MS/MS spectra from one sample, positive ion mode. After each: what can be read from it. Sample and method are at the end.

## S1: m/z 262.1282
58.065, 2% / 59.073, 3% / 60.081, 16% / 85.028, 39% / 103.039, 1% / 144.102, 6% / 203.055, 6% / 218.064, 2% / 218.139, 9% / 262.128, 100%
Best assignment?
acylcarnitine; CAR 4:1;O2; C11H19NO6; [M+H]+. It comes off at 4.9 min.

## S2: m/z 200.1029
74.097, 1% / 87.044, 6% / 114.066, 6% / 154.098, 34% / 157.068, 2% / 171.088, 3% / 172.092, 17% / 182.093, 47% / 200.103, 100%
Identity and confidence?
Ion C8H14N3O3+, likely [M+H]+ of C8H13N3O3; structure open. Likely class: Carboxylic acids and derivatives. It comes off at 4.9 min.
Chance of each structure for C8H13N3O3 [M+H]+: 4-(2-imino-3-methyl-5-oxoimidazolidin-1-yl)butanoic acid, CN1CC(=O)N(CCCC(=O)O)C1=N 20%; CN1CC(=O)NC1=NCCCC(=O)O (in silico) 3%; something else 77%

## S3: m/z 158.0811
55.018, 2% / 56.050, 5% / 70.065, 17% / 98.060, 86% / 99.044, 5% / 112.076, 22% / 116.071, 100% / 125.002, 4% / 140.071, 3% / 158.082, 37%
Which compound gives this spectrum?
The ion is C7H12NO3+. It comes off at 5.1 min.
Chance of each structure for C7H11NO3 [M+H]+: N-acetylproline, CC(=O)N1CCCC1C(=O)O 16%; 1-acetylpyrrolidine-3-carboxylic acid, CC(=O)N1CCC(C(=O)O)C1 5%; something else 79%

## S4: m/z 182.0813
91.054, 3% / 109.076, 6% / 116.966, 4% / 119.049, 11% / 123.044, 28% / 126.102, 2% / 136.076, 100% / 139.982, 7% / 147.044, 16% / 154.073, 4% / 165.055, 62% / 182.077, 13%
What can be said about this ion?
Putatively Tyrosine (C9H11NO3, [M+H]+): NC(Cc1ccc(O)cc1)C(=O)O. Belongs to Organic acids and derivatives > Carboxylic acids and derivatives. It comes off at 5.1 min.

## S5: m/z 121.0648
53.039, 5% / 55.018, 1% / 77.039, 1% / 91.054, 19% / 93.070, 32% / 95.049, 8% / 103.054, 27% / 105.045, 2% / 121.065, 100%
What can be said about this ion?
The ion is C8H9O+. It comes off at 5.2 min.

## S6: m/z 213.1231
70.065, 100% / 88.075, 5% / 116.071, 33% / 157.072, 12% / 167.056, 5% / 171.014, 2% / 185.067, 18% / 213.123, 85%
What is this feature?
Ion C10H17N2O3+, likely [M+H]+ of C10H16N2O3; structure open. Likely class: Carboxylic acids and derivatives. It comes off at 5.4 min.
Chance of each structure for C10H16N2O3 [M+H]+: Pro-Pro, O=C(O)C1CCCN1C(=O)C1CCCN1 58%; something else 42%

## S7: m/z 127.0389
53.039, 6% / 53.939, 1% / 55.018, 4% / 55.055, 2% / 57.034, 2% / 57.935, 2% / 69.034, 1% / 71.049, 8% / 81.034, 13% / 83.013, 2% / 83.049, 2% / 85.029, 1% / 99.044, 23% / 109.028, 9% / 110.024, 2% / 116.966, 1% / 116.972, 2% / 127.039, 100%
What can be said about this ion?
The ion is C6H7O3+. It comes off at 5.6 min.

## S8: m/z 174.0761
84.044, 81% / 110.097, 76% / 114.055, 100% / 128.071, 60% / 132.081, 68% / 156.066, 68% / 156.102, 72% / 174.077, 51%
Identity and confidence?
Ion C7H12NO4+, likely [M+H]+ of C7H11NO4; structure open. It comes off at 5.7 min.

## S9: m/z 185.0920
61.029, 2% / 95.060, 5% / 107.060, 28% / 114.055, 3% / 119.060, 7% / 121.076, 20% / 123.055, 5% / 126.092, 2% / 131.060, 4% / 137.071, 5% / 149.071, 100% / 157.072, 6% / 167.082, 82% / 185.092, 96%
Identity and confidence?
Ion C8H13N2O3+, likely [M+H]+ of C8H12N2O3; structure open. Likely class: Diazines. It comes off at 5.9 min.
Chance of each structure for C8H12N2O3 [M+H]+: 4-pyrazin-2-ylbutane-1,2,3-triol, OCC(O)C(O)Cc1cnccn1 19%; 3-[3-(hydroxymethyl)pyrazin-2-yl]propane-1,2-diol, OCc1nccnc1CC(O)CO 18%; something else 63%

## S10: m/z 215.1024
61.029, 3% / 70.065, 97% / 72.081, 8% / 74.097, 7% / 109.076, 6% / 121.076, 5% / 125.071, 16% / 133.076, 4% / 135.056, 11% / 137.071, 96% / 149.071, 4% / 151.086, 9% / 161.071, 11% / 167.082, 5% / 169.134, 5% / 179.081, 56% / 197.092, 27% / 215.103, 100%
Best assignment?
Ion C9H15N2O4+, likely [M+H]+ of C9H14N2O4; structure open. Likely class: Diazines. It comes off at 6.0 min.
Chance of each structure for C9H14N2O4 [M+H]+: 1-(5-methylpyrazin-2-yl)butane-1,2,3,4-tetrol, Cc1cnc(C(O)C(O)C(O)CO)cn1 21%; 1-(6-methylpyrazin-2-yl)butane-1,2,3,4-tetrol, Cc1cncc(C(O)C(O)C(O)CO)n1 15%; 1-(5-methylpyridazin-4-yl)butane-1,2,3,4-tetrol, Cc1cnncc1C(O)C(O)C(O)CO 3%; Cc1nccnc1C(O)C(O)C(O)CO (in silico) 3%; something else 58%

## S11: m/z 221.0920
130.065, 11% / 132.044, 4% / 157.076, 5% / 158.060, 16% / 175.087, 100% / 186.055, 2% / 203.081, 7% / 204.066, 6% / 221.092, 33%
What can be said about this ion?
Ion C11H13N2O3+, likely [M+H]+ of C11H12N2O3; structure open. It comes off at 6.3 min.
Chance of each structure for C11H12N2O3 [M+H]+: Oxindolylalanine, NC(CC1C(=O)Nc2ccccc21)C(=O)O 59%; O=C(O)C1CC2c3ccccc3NOC2N1 4%; 2-(3-amino-2-oxo-3,4-dihydro-1H-quinolin-4-yl)acetic acid, NC1C(=O)Nc2ccccc2C1CC(=O)O 4%; O=C(O)C1CC2(O)c3ccccc3NC2N1 3%; something else 30%

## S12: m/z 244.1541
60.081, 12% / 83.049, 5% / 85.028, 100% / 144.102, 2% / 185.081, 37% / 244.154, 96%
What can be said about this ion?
CAR 5:1, C12H22NO4, [M]+ (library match). It comes off at 6.3 min.

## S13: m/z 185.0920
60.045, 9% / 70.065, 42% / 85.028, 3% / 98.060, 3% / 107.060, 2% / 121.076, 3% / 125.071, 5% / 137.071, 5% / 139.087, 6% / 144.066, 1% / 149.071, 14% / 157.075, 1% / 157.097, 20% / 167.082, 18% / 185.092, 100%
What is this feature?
Ion C8H13N2O3+, likely [M+H]+ of C8H12N2O3; structure open. It comes off at 6.3 min.
Chance of each structure for C8H12N2O3 [M+H]+: O=C1NC(CO)C(=O)N2CCCC12 32%; 3-[3-(hydroxymethyl)pyrazin-2-yl]propane-1,2-diol, OCc1nccnc1CC(O)CO 3%; something else 65%

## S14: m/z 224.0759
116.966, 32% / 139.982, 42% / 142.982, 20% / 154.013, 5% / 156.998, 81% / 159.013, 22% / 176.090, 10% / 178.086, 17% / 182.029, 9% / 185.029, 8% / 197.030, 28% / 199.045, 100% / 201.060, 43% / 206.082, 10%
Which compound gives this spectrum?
Unknown. It comes off at 6.4 min.

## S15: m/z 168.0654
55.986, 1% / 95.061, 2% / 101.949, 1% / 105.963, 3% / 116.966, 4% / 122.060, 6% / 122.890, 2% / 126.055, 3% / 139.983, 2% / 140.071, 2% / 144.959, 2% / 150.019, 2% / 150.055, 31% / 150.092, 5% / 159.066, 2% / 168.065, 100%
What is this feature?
Ion C8H10NO3+, likely [M+H]+ of C8H9NO3; structure open. It comes off at 6.4 min.

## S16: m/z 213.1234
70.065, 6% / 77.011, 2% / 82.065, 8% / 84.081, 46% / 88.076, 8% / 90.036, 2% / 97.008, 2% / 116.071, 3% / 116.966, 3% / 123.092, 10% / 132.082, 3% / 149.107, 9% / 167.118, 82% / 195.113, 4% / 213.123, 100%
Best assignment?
Ion C10H17N2O3+, likely [M+H]+ of C10H16N2O3; structure open. Likely class: Carboxylic acids and derivatives. It comes off at 6.4 min.
Chance of each structure for C10H16N2O3 [M+H]+: Pro-Pro, O=C(O)C1CCCN1C(=O)C1CCCN1 20%; something else 80%

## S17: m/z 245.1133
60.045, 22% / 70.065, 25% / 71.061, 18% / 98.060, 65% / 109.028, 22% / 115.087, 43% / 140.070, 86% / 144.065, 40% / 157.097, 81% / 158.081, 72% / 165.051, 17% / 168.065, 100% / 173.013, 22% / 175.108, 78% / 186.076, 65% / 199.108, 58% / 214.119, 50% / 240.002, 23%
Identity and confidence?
The ion is C10H17N2O5+. It comes off at 6.5 min.

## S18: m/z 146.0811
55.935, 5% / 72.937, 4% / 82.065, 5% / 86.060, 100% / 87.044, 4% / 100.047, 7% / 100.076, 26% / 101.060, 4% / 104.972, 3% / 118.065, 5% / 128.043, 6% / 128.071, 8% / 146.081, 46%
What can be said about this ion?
Ion C6H12NO3+, likely [M+H]+ of C6H11NO3; structure open. It comes off at 6.5 min.
Chance of each structure for C6H11NO3 [M+H]+: 4-acetamidobutanoate, CC(=O)NCCCC(=O)O 48%; something else 52%

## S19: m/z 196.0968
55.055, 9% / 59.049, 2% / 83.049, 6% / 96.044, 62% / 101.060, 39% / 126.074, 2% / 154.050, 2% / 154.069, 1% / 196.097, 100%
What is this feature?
The ion is C10H14NO3+. It comes off at 6.5 min.
Chance of each structure for C10H13NO3 [M+H]+: 5-(4-oxo-1-pyridinyl)pentanoic acid, O=C(O)CCCCn1ccc(=O)cc1 14%; O=C([O-])CCCC[n+]1cccc(O)c1 (in silico) 3%; something else 83%

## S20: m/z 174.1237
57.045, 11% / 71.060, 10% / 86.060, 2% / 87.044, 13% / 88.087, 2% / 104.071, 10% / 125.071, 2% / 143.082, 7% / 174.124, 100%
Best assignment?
Ion C7H16N3O2+, likely [M+H]+ of C7H15N3O2; structure open. Likely class: Carboxylic acids and derivatives. It comes off at 6.5 min.
Chance of each structure for C7H15N3O2 [M+H]+: CN=C(NC)NCCCC(=O)O (in silico) 21%; something else 79%

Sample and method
Organism: Homo sapiens
Preparation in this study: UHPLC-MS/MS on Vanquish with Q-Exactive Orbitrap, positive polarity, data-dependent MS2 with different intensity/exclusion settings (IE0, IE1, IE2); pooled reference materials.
This injection: method: LC-MS/MS positive, data-dependent MS2 setting IE0; material: urine; treatment: nonsmokers
Dataset: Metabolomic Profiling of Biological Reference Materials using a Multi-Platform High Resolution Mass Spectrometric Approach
